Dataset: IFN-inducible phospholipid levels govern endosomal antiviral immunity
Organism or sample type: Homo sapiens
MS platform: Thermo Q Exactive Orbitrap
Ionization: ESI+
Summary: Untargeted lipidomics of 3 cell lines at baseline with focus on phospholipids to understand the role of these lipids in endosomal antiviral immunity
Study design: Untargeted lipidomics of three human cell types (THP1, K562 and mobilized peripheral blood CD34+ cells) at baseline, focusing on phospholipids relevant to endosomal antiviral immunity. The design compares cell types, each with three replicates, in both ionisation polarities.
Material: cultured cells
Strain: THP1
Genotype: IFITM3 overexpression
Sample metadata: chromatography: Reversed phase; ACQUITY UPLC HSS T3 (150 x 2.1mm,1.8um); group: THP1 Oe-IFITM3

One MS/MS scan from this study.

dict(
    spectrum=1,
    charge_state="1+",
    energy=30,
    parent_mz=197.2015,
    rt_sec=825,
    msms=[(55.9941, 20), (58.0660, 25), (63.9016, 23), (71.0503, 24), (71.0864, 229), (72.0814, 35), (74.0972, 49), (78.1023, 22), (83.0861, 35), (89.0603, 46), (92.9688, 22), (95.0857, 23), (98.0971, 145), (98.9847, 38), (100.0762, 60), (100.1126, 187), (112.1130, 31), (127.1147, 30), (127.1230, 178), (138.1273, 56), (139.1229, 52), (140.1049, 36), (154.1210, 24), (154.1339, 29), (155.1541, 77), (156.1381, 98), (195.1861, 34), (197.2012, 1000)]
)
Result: The ion is C12H25N2+.
Peak assignments: 58.0660 C3H8N+ | 71.0864 C5H11+ | 72.0814 C4H10N+ | 74.0972 C4H12N+ | 83.0861 C6H11+ | 95.0857 C7H11+ | 98.0971 C6H12N+ | 100.1126 C6H14N+ | 112.1130 C7H14N+ | 127.1230 C7H15N2+ | 138.1273 C9H16N+ | 139.1229 C8H15N2+ | 155.1541 C9H19N2+ | 197.2012 C12H25N2+ precursor
